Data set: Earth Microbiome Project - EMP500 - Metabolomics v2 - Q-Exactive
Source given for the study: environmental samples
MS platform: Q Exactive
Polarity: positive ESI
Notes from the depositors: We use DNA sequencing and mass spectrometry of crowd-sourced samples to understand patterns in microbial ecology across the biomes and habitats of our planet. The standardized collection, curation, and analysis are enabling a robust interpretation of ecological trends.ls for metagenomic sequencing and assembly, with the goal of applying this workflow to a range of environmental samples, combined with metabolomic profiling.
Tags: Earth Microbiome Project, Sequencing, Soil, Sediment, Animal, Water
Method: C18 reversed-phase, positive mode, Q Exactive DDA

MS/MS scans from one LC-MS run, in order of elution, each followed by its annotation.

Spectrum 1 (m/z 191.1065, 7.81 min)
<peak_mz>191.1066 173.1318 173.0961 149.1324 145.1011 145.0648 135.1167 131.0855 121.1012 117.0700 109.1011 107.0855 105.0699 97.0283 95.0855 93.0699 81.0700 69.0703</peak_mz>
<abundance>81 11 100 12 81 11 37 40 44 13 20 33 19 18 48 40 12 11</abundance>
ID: Ion formula C12H15O2+; adduct and structure open.
Annotated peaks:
- 69.0703: C5H9+
- 81.0700: C6H9+
- 93.0699: C7H9+
- 95.0855: C7H11+
- 97.0283: C5H5O2+
- 105.0699: C8H9+
- 107.0855: C8H11+
- 109.1011: C8H13+
- 117.0700: C9H9+
- 145.0648: C10H9O+
- 173.0961: C12H13O+
- 191.1066: precursor

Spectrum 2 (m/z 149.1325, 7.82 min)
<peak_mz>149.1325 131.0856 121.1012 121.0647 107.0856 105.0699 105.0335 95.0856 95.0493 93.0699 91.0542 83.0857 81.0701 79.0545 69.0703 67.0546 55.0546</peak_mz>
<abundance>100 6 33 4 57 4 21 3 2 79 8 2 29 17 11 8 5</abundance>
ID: Ion formula C11H17+; adduct and structure open.
Annotated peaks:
- 55.0546: C4H7+
- 67.0546: C5H7+
- 69.0703: C5H9+
- 79.0545: C6H7+
- 81.0701: C6H9+
- 91.0542: C7H7+
- 93.0699: C7H9+
- 95.0856: C7H11+
- 105.0699: C8H9+
- 107.0856: C8H11+
- 149.1325: precursor

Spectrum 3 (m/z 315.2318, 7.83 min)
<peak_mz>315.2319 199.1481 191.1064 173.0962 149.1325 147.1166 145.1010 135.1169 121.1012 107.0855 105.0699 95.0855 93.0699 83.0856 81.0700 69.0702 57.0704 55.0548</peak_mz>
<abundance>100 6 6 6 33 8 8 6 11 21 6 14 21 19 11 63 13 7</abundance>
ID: Ion formula C21H31O2+; adduct and structure open.
Annotated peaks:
- 55.0548: C4H7+
- 57.0704: C4H9+
- 69.0702: C5H9+
- 81.0700: C6H9+
- 83.0856: C6H11+
- 93.0699: C7H9+
- 95.0855: C7H11+
- 105.0699: C8H9+
- 107.0855: C8H11+
- 149.1325: C11H17+
- 173.0962: C12H13O+
- 191.1064: C12H15O2+
- 199.1481: C15H19+
- 315.2319: precursor

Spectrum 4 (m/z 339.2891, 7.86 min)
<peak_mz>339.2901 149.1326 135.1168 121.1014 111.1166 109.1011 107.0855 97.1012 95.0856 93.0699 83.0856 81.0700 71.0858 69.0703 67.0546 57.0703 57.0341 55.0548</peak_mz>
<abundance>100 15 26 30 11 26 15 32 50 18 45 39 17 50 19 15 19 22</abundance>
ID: Ion C21H39O3+, likely [M+H-H2O]+ of C21H40O4; structure open. Class: Glycerolipids.
Annotated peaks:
- 55.0548: C4H7+
- 57.0341: C3H5O+
- 57.0703: C4H9+
- 67.0546: C5H7+
- 69.0703: C5H9+
- 71.0858: C5H11+
- 81.0700: C6H9+
- 83.0856: C6H11+
- 93.0699: C7H9+
- 95.0856: C7H11+
- 97.1012: C7H13+
- 107.0855: C8H11+
- 109.1011: C8H13+
- 111.1166: C8H15+
- 149.1326: C11H17+
- 339.2901: precursor

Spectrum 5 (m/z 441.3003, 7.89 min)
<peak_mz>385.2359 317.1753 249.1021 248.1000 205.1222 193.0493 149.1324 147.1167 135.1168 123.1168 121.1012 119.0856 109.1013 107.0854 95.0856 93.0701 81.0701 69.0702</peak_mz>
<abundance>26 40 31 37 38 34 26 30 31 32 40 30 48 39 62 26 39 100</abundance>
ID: Unknown.

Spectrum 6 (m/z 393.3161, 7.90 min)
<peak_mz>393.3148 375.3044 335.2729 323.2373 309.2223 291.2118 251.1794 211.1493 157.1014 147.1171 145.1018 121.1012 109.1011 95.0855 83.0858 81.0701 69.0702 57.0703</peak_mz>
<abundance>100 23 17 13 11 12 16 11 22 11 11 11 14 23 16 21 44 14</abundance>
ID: Best ion formula, uncertain: C28H41O+.
Annotated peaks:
- 57.0703: C4H9+
- 69.0702: C5H9+
- 81.0701: C6H9+
- 83.0858: C6H11+
- 95.0855: C7H11+
- 109.1011: C8H13+
- 157.1014: C12H13+
- 251.1794: C19H23+
- 309.2223: C22H29O+
- 323.2373: C23H31O+
- 335.2729: C25H35+
- 375.3044: C28H39+
- 393.3148: precursor

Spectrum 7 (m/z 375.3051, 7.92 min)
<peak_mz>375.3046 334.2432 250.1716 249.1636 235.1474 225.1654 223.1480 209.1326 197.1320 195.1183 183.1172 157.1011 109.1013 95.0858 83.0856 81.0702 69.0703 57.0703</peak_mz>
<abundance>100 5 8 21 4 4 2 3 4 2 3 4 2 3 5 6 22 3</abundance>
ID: Ion formula C28H39+; adduct and structure open.
Annotated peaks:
- 57.0703: C4H9+
- 69.0703: C5H9+
- 81.0702: C6H9+
- 83.0856: C6H11+
- 95.0858: C7H11+
- 109.1013: C8H13+
- 157.1011: C12H13+
- 183.1172: C14H15+
- 197.1320: C15H17+
- 209.1326: C16H17+
- 223.1480: C17H19+
- 235.1474: C18H19+
- 249.1636: C19H21+
- 250.1716: C19H22+•
- 375.3046: precursor

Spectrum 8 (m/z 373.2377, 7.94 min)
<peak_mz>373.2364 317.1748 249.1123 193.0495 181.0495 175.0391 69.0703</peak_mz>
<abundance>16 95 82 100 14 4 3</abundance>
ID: Ion formula C23H33O4+; adduct and structure open.
Annotated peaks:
- 175.0391: C10H7O3+
- 181.0495: C9H9O4+
- 193.0495: C10H9O4+
- 249.1123: C14H17O4+
- 317.1748: C19H25O4+
- 373.2364: precursor

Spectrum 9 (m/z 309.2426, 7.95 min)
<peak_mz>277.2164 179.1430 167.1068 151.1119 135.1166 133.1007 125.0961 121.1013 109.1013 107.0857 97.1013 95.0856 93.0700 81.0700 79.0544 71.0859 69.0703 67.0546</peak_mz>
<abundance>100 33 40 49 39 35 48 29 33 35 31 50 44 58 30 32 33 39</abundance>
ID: Ion formula C19H33O3+; adduct and structure open.
Annotated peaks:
- 67.0546: C5H7+
- 69.0703: C5H9+
- 71.0859: C5H11+
- 79.0544: C6H7+
- 81.0700: C6H9+
- 93.0700: C7H9+
- 95.0856: C7H11+
- 97.1013: C7H13+
- 107.0857: C8H11+
- 109.1013: C8H13+
- 125.0961: C8H13O+
- 151.1119: C10H15O+
- 167.1068: C10H15O2+
- 179.1430: C12H19O+
- 277.2164: C18H29O2+

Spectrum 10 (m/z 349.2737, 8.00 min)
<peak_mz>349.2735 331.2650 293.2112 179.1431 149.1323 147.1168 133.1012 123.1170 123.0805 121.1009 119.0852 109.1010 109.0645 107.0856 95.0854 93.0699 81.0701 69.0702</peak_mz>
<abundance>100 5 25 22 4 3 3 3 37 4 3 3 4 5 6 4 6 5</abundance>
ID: Ion formula C22H37O3+; adduct and structure open.
Annotated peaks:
- 69.0702: C5H9+
- 81.0701: C6H9+
- 93.0699: C7H9+
- 95.0854: C7H11+
- 107.0856: C8H11+
- 109.0645: C7H9O+
- 109.1010: C8H13+
- 119.0852: C9H11+
- 123.0805: C8H11O+
- 123.1170: C9H15+
- 149.1323: C11H17+
- 179.1431: C12H19O+
- 293.2112: C18H29O3+
- 349.2735: precursor

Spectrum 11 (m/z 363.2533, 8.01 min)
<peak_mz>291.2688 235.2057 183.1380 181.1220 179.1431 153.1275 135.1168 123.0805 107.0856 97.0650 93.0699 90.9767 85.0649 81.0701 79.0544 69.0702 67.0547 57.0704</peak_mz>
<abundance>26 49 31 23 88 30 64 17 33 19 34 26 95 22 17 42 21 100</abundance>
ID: Ion formula C22H35O4+; adduct and structure open.
Annotated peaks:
- 57.0704: C4H9+
- 67.0547: C5H7+
- 69.0702: C5H9+
- 79.0544: C6H7+
- 81.0701: C6H9+
- 85.0649: C5H9O+
- 93.0699: C7H9+
- 97.0650: C6H9O+
- 107.0856: C8H11+
- 123.0805: C8H11O+
- 153.1275: C10H17O+
- 179.1431: C12H19O+
- 181.1220: C11H17O2+
- 183.1380: C11H19O2+
- 235.2057: C16H27O+
- 291.2688: C20H35O+

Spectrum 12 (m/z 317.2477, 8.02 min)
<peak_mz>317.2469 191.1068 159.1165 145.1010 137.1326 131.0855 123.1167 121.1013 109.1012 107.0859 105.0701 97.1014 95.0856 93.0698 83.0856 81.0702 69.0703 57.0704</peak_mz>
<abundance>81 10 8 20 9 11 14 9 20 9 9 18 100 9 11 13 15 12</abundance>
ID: Ion formula C21H33O2+; adduct and structure open.
Annotated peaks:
- 57.0704: C4H9+
- 69.0703: C5H9+
- 81.0702: C6H9+
- 83.0856: C6H11+
- 93.0698: C7H9+
- 95.0856: C7H11+
- 97.1014: C7H13+
- 105.0701: C8H9+
- 107.0859: C8H11+
- 109.1012: C8H13+
- 123.1167: C9H15+
- 137.1326: C10H17+
- 191.1068: C12H15O2+
- 317.2469: precursor

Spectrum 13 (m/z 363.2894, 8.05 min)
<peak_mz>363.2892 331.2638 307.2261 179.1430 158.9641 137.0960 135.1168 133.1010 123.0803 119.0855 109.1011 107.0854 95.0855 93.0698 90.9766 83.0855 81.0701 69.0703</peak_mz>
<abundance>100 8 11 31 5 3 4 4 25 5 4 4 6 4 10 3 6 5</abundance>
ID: Ion formula C23H39O3+; adduct and structure open. Class: Fatty Acyls.
Annotated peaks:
- 69.0703: C5H9+
- 81.0701: C6H9+
- 83.0855: C6H11+
- 93.0698: C7H9+
- 95.0855: C7H11+
- 107.0854: C8H11+
- 109.1011: C8H13+
- 119.0855: C9H11+
- 123.0803: C8H11O+
- 137.0960: C9H13O+
- 179.1430: C12H19O+
- 307.2261: C19H31O3+
- 331.2638: C22H35O2+
- 363.2892: precursor

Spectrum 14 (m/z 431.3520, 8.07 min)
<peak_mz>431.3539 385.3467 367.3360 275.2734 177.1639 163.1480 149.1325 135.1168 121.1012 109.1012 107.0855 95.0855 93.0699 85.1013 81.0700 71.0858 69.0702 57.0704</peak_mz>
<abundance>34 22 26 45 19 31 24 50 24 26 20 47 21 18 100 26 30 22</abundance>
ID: Ion formula C28H47O3+; adduct and structure open.
Annotated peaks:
- 57.0704: C4H9+
- 69.0702: C5H9+
- 71.0858: C5H11+
- 81.0700: C6H9+
- 85.1013: C6H13+
- 93.0699: C7H9+
- 95.0855: C7H11+
- 107.0855: C8H11+
- 109.1012: C8H13+
- 149.1325: C11H17+
- 163.1480: C12H19+
- 177.1639: C13H21+
- 275.2734: C20H35+
- 367.3360: C27H43+
- 385.3467: C27H45O+
- 431.3539: precursor

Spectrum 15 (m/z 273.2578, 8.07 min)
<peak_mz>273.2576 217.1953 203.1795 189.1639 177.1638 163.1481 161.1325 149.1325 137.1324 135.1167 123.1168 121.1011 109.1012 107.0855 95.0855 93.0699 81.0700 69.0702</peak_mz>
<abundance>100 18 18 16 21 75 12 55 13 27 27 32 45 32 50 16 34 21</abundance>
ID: Ion formula C20H33+; adduct and structure open.
Annotated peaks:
- 69.0702: C5H9+
- 81.0700: C6H9+
- 93.0699: C7H9+
- 95.0855: C7H11+
- 107.0855: C8H11+
- 109.1012: C8H13+
- 123.1168: C9H15+
- 137.1324: C10H17+
- 149.1325: C11H17+
- 163.1481: C12H19+
- 177.1638: C13H21+
- 189.1639: C14H21+
- 203.1795: C15H23+
- 217.1953: C16H25+
- 273.2576: precursor

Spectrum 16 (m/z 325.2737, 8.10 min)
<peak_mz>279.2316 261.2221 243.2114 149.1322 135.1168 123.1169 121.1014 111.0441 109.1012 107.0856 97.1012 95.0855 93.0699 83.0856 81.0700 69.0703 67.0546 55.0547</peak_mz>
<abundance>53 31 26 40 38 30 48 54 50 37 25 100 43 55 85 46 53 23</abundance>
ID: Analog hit: 8-hydroxy-8-(3-octyloxiran-2-yl)octanoic acid | CCCCCCCCC1OC1C(O)CCCCCCC(=O)O | [M+H-H2O]+ | delta +28.0313 | +C2H4. Ion formula C20H37O3+. Most simply C2H4 more (chain two carbons longer, or two methyls), position undetermined. The link is tentative.
Annotated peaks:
- 55.0547: C4H7+
- 67.0546: C5H7+
- 69.0703: C5H9+
- 81.0700: C6H9+
- 83.0856: C6H11+
- 93.0699: C7H9+
- 95.0855: C7H11+
- 97.1012: C7H13+
- 107.0856: C8H11+
- 109.1012: C8H13+
- 123.1169: C9H15+
- 149.1322: C11H17+
- 243.2114: C18H27+
- 261.2221: C18H29O+
- 279.2316: C18H31O2+

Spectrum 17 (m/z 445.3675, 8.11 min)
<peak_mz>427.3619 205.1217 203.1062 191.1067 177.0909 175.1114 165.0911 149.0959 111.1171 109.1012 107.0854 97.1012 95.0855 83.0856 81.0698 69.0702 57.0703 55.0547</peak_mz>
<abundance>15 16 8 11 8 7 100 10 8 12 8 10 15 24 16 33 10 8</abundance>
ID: Ion formula C29H49O3+; adduct and structure open. Class: Prenol lipids.
Annotated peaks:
- 55.0547: C4H7+
- 57.0703: C4H9+
- 69.0702: C5H9+
- 81.0698: C6H9+
- 83.0856: C6H11+
- 95.0855: C7H11+
- 97.1012: C7H13+
- 107.0854: C8H11+
- 109.1012: C8H13+
- 111.1171: C8H15+
- 149.0959: C10H13O+
- 165.0911: C10H13O2+
- 175.1114: C12H15O+
- 177.0909: C11H13O2+
- 191.1067: C12H15O2+
- 203.1062: C13H15O2+
- 205.1217: C13H17O2+

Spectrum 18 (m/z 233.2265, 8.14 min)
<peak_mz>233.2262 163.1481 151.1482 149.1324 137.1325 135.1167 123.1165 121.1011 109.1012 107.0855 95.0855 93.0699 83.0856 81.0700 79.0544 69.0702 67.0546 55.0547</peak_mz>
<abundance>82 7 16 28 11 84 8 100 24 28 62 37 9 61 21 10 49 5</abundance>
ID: Ion formula C17H29+; adduct and structure open.
Annotated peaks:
- 55.0547: C4H7+
- 67.0546: C5H7+
- 69.0702: C5H9+
- 79.0544: C6H7+
- 81.0700: C6H9+
- 83.0856: C6H11+
- 93.0699: C7H9+
- 95.0855: C7H11+
- 107.0855: C8H11+
- 109.1012: C8H13+
- 123.1165: C9H15+
- 137.1325: C10H17+
- 149.1324: C11H17+
- 151.1482: C11H19+
- 163.1481: C12H19+
- 233.2262: precursor

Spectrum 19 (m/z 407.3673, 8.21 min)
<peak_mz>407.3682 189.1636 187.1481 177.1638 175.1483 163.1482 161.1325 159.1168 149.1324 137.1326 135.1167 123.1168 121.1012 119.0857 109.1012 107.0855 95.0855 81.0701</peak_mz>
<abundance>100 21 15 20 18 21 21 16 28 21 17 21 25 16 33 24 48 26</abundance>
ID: Ion formula C30H47+; adduct and structure open.
Annotated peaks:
- 81.0701: C6H9+
- 95.0855: C7H11+
- 107.0855: C8H11+
- 109.1012: C8H13+
- 119.0857: C9H11+
- 123.1168: C9H15+
- 137.1326: C10H17+
- 149.1324: C11H17+
- 163.1482: C12H19+
- 175.1483: C13H19+
- 177.1638: C13H21+
- 187.1481: C14H19+
- 189.1636: C14H21+
- 407.3682: precursor

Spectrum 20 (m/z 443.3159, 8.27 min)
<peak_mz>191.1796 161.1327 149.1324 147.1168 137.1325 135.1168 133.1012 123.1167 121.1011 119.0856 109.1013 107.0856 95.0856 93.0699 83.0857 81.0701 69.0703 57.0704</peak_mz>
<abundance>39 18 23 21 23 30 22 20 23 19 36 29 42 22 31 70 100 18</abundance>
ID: Ion formula C28H43O4+; adduct and structure open.
Annotated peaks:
- 57.0704: C4H9+
- 69.0703: C5H9+
- 81.0701: C6H9+
- 83.0857: C6H11+
- 93.0699: C7H9+
- 95.0856: C7H11+
- 107.0856: C8H11+
- 109.1013: C8H13+
- 119.0856: C9H11+
- 123.1167: C9H15+
- 137.1325: C10H17+
- 149.1324: C11H17+
- 191.1796: C14H23+

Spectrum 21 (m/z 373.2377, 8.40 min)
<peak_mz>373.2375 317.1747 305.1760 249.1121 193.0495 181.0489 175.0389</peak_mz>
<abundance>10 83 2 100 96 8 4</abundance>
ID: Ion formula C23H33O4+; adduct and structure open.
Annotated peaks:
- 175.0389: C10H7O3+
- 181.0489: C9H9O4+
- 193.0495: C10H9O4+
- 249.1121: C14H17O4+
- 317.1747: C19H25O4+
- 373.2375: precursor

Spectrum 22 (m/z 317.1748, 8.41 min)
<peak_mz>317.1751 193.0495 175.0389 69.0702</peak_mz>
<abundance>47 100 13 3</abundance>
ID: Ion formula C19H25O4+; adduct and structure open.
Annotated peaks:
- 175.0389: C10H7O3+
- 193.0495: C10H9O4+
- 317.1751: precursor

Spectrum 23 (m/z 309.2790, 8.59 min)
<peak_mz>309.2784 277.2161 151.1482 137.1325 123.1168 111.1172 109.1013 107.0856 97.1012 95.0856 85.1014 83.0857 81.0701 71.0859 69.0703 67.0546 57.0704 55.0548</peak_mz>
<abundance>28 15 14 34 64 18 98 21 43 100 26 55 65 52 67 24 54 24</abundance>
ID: Ion formula C20H37O2+; adduct and structure open. Class: Fatty Acyls.
Annotated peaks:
- 55.0548: C4H7+
- 57.0704: C4H9+
- 67.0546: C5H7+
- 69.0703: C5H9+
- 71.0859: C5H11+
- 81.0701: C6H9+
- 83.0857: C6H11+
- 85.1014: C6H13+
- 95.0856: C7H11+
- 97.1012: C7H13+
- 107.0856: C8H11+
- 109.1013: C8H13+
- 111.1172: C8H15+
- 123.1168: C9H15+
- 137.1325: C10H17+
- 151.1482: C11H19+
- 309.2784: precursor

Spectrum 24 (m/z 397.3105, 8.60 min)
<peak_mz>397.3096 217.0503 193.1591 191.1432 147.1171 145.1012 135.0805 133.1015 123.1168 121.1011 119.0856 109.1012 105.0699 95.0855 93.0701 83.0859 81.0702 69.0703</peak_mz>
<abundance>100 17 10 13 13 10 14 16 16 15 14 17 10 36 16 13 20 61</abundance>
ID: Best ion formula, uncertain: C27H41O2+.
Annotated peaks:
- 69.0703: C5H9+
- 81.0702: C6H9+
- 83.0859: C6H11+
- 93.0701: C7H9+
- 95.0855: C7H11+
- 105.0699: C8H9+
- 109.1012: C8H13+
- 119.0856: C9H11+
- 123.1168: C9H15+
- 135.0805: C9H11O+
- 191.1432: C13H19O+
- 193.1591: C13H21O+
- 397.3096: precursor

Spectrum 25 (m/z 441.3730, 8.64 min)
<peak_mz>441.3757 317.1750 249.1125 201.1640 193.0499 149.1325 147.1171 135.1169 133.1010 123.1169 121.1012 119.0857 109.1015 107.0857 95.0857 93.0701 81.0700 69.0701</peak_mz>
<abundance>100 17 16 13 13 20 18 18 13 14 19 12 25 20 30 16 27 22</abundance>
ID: C30H48O2, [M+H]+: 22-Hydoxy-2-hopen-1-one or an isomer (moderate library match). CC(C)(O)C1CCC2(C)C1CCC1(C)C2CCC2C3(C)C(=O)C=CC(C)(C)C3CCC21C.
Annotated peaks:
- 69.0701: C5H9+
- 81.0700: C6H9+
- 93.0701: C7H9+
- 95.0857: C7H11+
- 107.0857: C8H11+
- 109.1015: C8H13+
- 119.0857: C9H11+
- 123.1169: C9H15+
- 149.1325: C11H17+
- 201.1640: C15H21+
- 441.3757: precursor

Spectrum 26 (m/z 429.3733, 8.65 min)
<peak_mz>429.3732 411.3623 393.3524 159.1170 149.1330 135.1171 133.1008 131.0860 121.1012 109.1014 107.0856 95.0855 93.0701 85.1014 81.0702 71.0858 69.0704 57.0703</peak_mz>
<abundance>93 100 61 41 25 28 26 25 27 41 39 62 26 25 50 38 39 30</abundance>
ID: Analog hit: cholestan-6-oxo-3,5-diol (LMST01010126) | CC(C)CCCC(C)C1CCC2C3CC(=O)C4(O)CC(O)CCC4(C)C3CCC12C | [M+H-H2O]+ | delta +28.0313 | +C2H4. That gives C29H49O2+.
Annotated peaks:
- 57.0703: C4H9+
- 69.0704: C5H9+
- 71.0858: C5H11+
- 81.0702: C6H9+
- 85.1014: C6H13+
- 93.0701: C7H9+
- 95.0855: C7H11+
- 107.0856: C8H11+
- 109.1014: C8H13+
- 149.1330: C11H17+
- 393.3524: C29H45+
- 411.3623: C29H47O+
- 429.3732: precursor

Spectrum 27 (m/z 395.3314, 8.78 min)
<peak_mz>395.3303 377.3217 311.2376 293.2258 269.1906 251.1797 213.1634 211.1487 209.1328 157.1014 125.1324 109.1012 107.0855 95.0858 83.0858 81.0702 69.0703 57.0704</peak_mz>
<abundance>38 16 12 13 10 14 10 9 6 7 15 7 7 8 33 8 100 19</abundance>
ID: Ion C28H43O+, likely [M+H]+ of C28H42O; structure open. Class: Steroids and steroid derivatives.
Annotated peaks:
- 57.0704: C4H9+
- 69.0703: C5H9+
- 81.0702: C6H9+
- 83.0858: C6H11+
- 95.0858: C7H11+
- 107.0855: C8H11+
- 109.1012: C8H13+
- 125.1324: C9H17+
- 157.1014: C12H13+
- 209.1328: C16H17+
- 211.1487: C16H19+
- 213.1634: C16H21+
- 251.1797: C19H23+
- 269.1906: C19H25O+
- 293.2258: C22H29+
- 311.2376: C22H31O+
- 395.3303: precursor
Structure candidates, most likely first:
- CC(C)C(C)C=CC(C)C1CC=C2C3=C(CCC21C)C1(C)CCC(O)CC1=CC3 as [M+H]+: 18%
- Cerevisterol, CC(C)C(C)C=CC(C)C1CCC2C3=CC(O)C4(O)CC(O)CCC4(C)C3CCC21C as [M+H-2H2O]+: 14%
- not listed: 68%

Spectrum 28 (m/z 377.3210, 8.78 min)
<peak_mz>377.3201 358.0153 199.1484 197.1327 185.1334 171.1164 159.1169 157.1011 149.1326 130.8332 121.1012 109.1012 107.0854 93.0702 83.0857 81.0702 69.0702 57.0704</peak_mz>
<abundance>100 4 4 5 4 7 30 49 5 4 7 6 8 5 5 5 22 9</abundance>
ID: Ion formula C28H41+; adduct and structure open.
Annotated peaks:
- 57.0704: C4H9+
- 69.0702: C5H9+
- 81.0702: C6H9+
- 83.0857: C6H11+
- 93.0702: C7H9+
- 107.0854: C8H11+
- 109.1012: C8H13+
- 149.1326: C11H17+
- 157.1011: C12H13+
- 171.1164: C13H15+
- 185.1334: C14H17+
- 197.1327: C15H17+
- 199.1484: C15H19+
- 377.3201: precursor
Structure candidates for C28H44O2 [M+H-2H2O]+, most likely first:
- CC1=C(C=CC2=CCCC3(C)C2CCC3C(C)C=CC(C)C(C)C)CC(O)CC1O: 6%
- CC(C)C(C)C=CC(C)C1CCC2C3=C(CCC21C)C1(C)CCC(O)CC1(O)C=C3 (in silico): 5%
- not listed: 89%

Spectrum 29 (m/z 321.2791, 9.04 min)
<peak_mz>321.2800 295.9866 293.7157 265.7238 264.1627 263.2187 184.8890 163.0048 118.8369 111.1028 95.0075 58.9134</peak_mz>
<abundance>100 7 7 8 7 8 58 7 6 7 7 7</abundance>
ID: No confident match or formula.
